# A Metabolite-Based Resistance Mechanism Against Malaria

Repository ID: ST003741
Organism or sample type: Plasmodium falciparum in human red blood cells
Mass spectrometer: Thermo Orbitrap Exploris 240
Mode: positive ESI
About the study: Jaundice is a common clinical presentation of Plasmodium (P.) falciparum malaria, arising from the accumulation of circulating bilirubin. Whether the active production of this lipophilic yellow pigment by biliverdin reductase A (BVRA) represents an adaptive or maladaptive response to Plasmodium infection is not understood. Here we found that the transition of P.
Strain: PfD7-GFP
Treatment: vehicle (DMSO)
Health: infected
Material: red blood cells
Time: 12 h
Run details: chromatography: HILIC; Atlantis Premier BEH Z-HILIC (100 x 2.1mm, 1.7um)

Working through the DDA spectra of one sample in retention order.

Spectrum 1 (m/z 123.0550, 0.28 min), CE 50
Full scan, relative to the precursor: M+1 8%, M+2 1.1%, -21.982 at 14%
{123.055, 100} <C6H7N2O+ (precursor)>
{80.049, 22} <C5H6N+ (HNCO lost)>
{76.094, 6}
{78.034, 4} <C5H4N+ (CH3NO lost)>
{56.921, 3}
{96.044, 3} <C5H6NO+ (HCN lost)>
{50.939, 2}
[M+H]+ of C6H6N2O: Nicotinamide, NC(=O)c1cccnc1, or an isomer much like it. Likely class: Pyridines and derivatives. Estimated probability 0.92.
Ranked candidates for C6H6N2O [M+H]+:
- Nicotinamide, NC(=O)c1cccnc1 (48%)
- other (52%)

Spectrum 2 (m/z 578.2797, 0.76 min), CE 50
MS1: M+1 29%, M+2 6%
{155.070, 100} <C8H11O3+>
{173.081, 93} <C8H13O4+>
{111.044, 46} <C6H7O2+>
{83.049, 35} <C5H7O+>
{217.106, 27} <C10H17O5+>
{89.060, 13} <C4H9O2+>
Ion C26H44NO13+, likely [M+NH4]+ of C26H40O13; structure open. Likely class: Carboxylic acids and derivatives. Estimated probability 0.92.

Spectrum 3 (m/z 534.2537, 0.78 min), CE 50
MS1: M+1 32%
{173.081, 100} <C8H13O4+>
{155.071, 69} <C8H11O3+>
{111.044, 42} <C6H7O2+>
{83.049, 42} <C5H7O+>
{60.039, 22}
{121.936, 21}
{174.029, 19}
{108.943, 19}
Ion formula C24H40NO12+; adduct and structure open. This ion alone may not settle the call. Estimated probability 0.93.

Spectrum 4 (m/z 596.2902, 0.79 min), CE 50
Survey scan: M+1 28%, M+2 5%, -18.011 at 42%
{155.070, 100} <C8H11O3+>
{173.081, 95} <C8H13O4+>
{111.044, 57} <C6H7O2+>
{217.106, 51} <C10H17O5+>
{83.049, 36} <C5H7O+>
{101.060, 19} <C5H9O2+>
{389.182, 17}
{433.206, 12} <C20H33O10+ (C6H13NO4 lost)>
{127.075, 10} <C7H11O2+>
{113.060, 9} <C6H9O2+>
{129.055, 8} <C6H9O3+>
{128.116, 7}
Ion C26H46NO14+, likely [M+NH4]+ of C26H42O14; structure open. Likely class: Carboxylic acids and derivatives. Estimated probability 0.89.
Ranked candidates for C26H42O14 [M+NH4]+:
- O=C(O)CCCCC(=O)OCCOCCOC(=O)CCCCC(=O)OCCOCCOC(=O)CCCCC(=O)O (in silico) (19%)
- other (81%)

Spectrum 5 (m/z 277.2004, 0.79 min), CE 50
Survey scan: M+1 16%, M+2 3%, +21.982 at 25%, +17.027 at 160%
{57.070, 100} <C4H9+>
{171.138, 80} <C10H19O2+ (C4H10O3 lost)>
{223.971, 13}
{220.195, 12}
{215.937, 11}
Ion formula C14H29O5+; adduct and structure open. Estimated probability 0.96.
Ranked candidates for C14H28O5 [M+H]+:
- 2-[2-(2-hydroxyethoxy)ethoxy]ethyl 2-ethylhexanoate, CCCCC(CC)C(=O)OCCOCCOCCO (30%)
- 2-[2-(2-hydroxyethoxy)ethoxy]ethyl 6-methylheptanoate, CC(C)CCCCC(=O)OCCOCCOCCO (7%)
- 2-[2-(2-hydroxyethoxy)ethoxy]ethyl octanoate, CCCCCCCC(=O)OCCOCCOCCO (7%)
- other (56%)

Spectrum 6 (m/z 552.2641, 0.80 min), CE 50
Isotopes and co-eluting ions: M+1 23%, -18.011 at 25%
{173.081, 100} <C8H13O4+>
{155.070, 62} <C8H11O3+>
{111.044, 44} <C6H7O2+>
{389.182, 23} <C21H27NO6+•>
{217.107, 23} <C10H17O5+>
{83.049, 20} <C5H7O+>
{101.059, 13} <C5H9O2+>
{345.152, 10}
{89.023, 6} <C3H5O3+>
{63.978, 6}
{112.052, 6}
{95.032, 5}
Ion formula C24H42NO13+; adduct and structure open. Estimated probability 0.98.

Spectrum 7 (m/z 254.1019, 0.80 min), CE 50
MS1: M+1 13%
{166.086, 100} <C9H12NO2+ (C3H4O3 lost)>
{194.081, 94} <C10H12NO3+ (C2H4O2 lost)>
{180.065, 42} <C9H10NO3+ (C3H6O2 lost)>
{162.055, 39} <C9H8NO2+ (C3H8O3 lost)>
{120.045, 27} <C7H6NO+ (C5H10O4 lost)>
{134.061, 21} <C8H8NO+ (C4H8O4 lost)>
{104.124, 19}
{106.065, 18} <C7H8N+ (C5H8O5 lost)>
Ion formula C12H16NO5+; adduct and structure open. Estimated probability 1.00.

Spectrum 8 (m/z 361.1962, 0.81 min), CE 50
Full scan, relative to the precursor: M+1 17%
{154.086, 100} <C8H12NO2+>
{173.081, 27} <C8H13O4+ (C8H16N2O3 lost)>
{82.065, 26} <C5H8N+>
{111.044, 17} <C6H7O2+>
{83.049, 15} <C5H7O+>
{155.070, 13} <C8H11O3+>
{110.060, 12} <C6H8NO+>
{51.991, 10}
{101.059, 9} <C5H9O2+>
{142.894, 9}
{91.054, 8} <C7H7+>
Formula only (level 4): C16H28N2O7, [M+H]+.

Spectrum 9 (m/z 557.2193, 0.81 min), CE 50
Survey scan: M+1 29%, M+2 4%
{557.220, 100} <C24H38NaO13+ (precursor)>
{385.150, 28} <C18H25O9+ (C6H13NaO4 lost)>
{411.166, 12} <C20H27O9+ (C4H11NaO4 lost)>
{155.071, 8} <C8H11O3+>
{140.170, 7}
{226.187, 6}
{210.097, 6}
{65.941, 5}
Ion C24H38NaO13+, likely [M+Na]+ of C24H38O13; structure open. This ion alone may not settle the call. Estimated probability 0.92.

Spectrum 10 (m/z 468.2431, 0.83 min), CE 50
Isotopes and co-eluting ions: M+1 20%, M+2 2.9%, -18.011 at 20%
{155.070, 100} <C8H11O3+>
{173.081, 89} <C8H13O4+>
{111.044, 58} <C6H7O2+>
{217.106, 55}
{83.049, 35} <C5H7O+>
{55.054, 32} <C4H7+>
{101.060, 19} <C5H9O2+>
{89.060, 18} <C4H9O2+>
{433.210, 12}
{261.133, 12} <C12H21O6+>
{389.182, 10}
{285.079, 9}
{315.214, 8}
{120.852, 8}
Ion C20H38NO11+, likely [M+NH4]+ of C20H34O11; structure open. Likely class: Carboxylic acids and derivatives. Estimated probability 0.93.
Ranked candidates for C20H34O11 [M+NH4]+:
- O=C(O)CCCCC(=O)OCCOCCOCCOCCOC(=O)CCCCC(=O)O (7%)
- O=C(CCCCC(=O)OCCOCCOC(=O)CCCCC(=O)OCCO)OCCO (in silico) (5%)
- other (88%)

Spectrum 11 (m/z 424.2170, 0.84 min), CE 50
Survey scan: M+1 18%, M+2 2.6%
{173.081, 100} <C8H13O4+>
{155.070, 66} <C8H11O3+>
{111.044, 50} <C6H7O2+>
{217.106, 39} <C10H17O5+>
{83.049, 27} <C5H7O+>
{55.054, 21} <C4H7+>
{101.060, 18} <C5H9O2+>
{89.059, 15} <C4H9O2+>
{389.181, 13} <C18H29O9+ (H2O + NH3 lost)>
{261.134, 9} <C12H21O6+ (C6H13NO4 lost)>
{89.024, 8} <C3H5O3+>
{157.041, 6}
{94.995, 5}
Ion C18H34NO10+, likely [M+NH4]+ of C18H30O10; structure open. Likely class: Carboxylic acids and derivatives. Estimated probability 0.97.
Ranked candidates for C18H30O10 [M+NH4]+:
- O=C(O)CCCCC(=O)OCCOCCOCCOC(=O)CCCCC(=O)O (30%)
- O=C(CCCCC(=O)OCCOC(=O)CCCCC(=O)OCCO)OCCO (5%)
- O=C(O)CCCCC(=O)OCCOCCOC(=O)CCCCC(=O)OCCO (in silico) (3%)
- other (62%)

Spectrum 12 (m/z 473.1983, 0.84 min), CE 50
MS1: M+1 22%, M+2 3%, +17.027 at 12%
{473.198, 100} <C20H34NaO11+ (precursor)>
{173.080, 6} <C8H13O4+>
{155.071, 6} <C8H11O3+>
{265.239, 5}
{307.106, 5}
Ion C20H34NaO11+, likely [M+Na]+ of C20H34O11; structure open. Likely class: Carboxylic acids and derivatives. This ion alone may not settle the call. Estimated probability 0.91.

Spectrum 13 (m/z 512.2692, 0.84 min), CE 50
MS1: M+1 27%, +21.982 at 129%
{155.070, 100} <C8H11O3+>
{83.049, 46} <C5H7O+>
{89.060, 41} <C4H9O2+>
{111.044, 35} <C6H7O2+>
{173.081, 34} <C8H13O4+>
{55.054, 32} <C4H7+>
{77.034, 28}
Precursor ion composition C22H42NO12+; no structure assigned.

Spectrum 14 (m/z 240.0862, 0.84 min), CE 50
{152.071, 100} <C8H10NO2+ (C3H4O3 lost)>
{180.066, 90} <C9H10NO3+ (C2H4O2 lost)>
{89.060, 75} <C4H9O2+ (C7H5NO3 lost)>
{166.049, 65} <C8H8NO3+ (C3H6O2 lost)>
{103.110, 50}
Ion formula C11H14NO5+; adduct and structure open. Estimated probability 0.99.

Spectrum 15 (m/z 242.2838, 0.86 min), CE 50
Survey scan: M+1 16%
{242.284, 100} <C16H36N+ (precursor)>
{74.096, 35} <C4H12N+ (C12H24 lost)>
{57.070, 5} <C4H9+ (C12H27N lost)>
{150.056, 5}
{105.882, 5}
{70.056, 4}
Ion formula C16H36N+; adduct and structure open. Estimated probability 1.00.

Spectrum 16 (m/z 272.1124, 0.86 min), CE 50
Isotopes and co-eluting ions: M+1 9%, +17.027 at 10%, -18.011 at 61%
{180.065, 100} <C9H10NO3+ (C3H8O3 lost)>
{152.071, 77} <C8H10NO2+ (C4H8O4 lost)>
{162.055, 68} <C9H8NO2+ (C3H10O4 lost)>
{207.130, 65}
{208.061, 58} <C10H10NO4+ (C2H8O2 lost)>
Ion formula C12H18NO6+; adduct and structure open. Estimated probability 0.95.

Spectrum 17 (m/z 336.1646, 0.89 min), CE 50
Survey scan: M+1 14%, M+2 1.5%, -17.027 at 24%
{173.081, 100} <C8H13O4+ (C6H13NO4 lost)>
{111.044, 20} <C6H7O2+>
{101.060, 16} <C5H9O2+>
{55.054, 14} <C4H7+>
{235.768, 10}
{81.057, 10}
Ion formula C14H26NO8+; adduct and structure open. Estimated probability 1.00.

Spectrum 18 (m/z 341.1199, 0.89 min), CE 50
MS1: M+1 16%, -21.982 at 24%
{341.120, 100} <C14H22NaO8+ (precursor)>
{169.047, 41} <C6H10NaO4+ (C8H12O4 lost)>
{256.802, 17}
{85.028, 16} <C4H5O2+>
Ion formula C14H22NaO8+; adduct and structure open. Estimated probability 0.96.
Ranked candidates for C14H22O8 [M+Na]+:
- Musacin C, CC=CC(O)C(O)C=CC(=O)OCC(CO)C(O)C(=O)OC (28%)
- other (72%)

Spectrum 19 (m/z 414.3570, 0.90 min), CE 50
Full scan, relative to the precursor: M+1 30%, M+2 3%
{85.028, 100} <C4H5O2+>
{414.358, 17} <C24H48NO4+ (precursor)>
{60.081, 10} <C3H10N+>
{72.056, 2}
Ion formula C24H48NO4+; adduct and structure open. Likely class: Fatty Acyls. Estimated probability 0.98.

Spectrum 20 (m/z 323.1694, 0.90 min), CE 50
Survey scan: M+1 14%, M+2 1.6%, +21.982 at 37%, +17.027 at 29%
{155.070, 100} <C8H11O3+ (C6H16O5 lost)>
{111.044, 97} <C6H7O2+>
{173.081, 77} <C8H13O4+ (C6H14O4 lost)>
{217.108, 73} <C10H17O5+ (C4H10O3 lost)>
{83.049, 53} <C5H7O+>
{55.054, 34} <C4H7+>
{101.060, 32} <C5H9O2+>
{89.060, 15} <C4H9O2+>
{127.075, 15} <C7H11O2+ (C7H16O6 lost)>
{107.997, 10}
{51.954, 9}
{52.077, 8}
Ion formula C14H27O8+; adduct and structure open. Likely class: Fatty Acyls. Estimated probability 0.98.
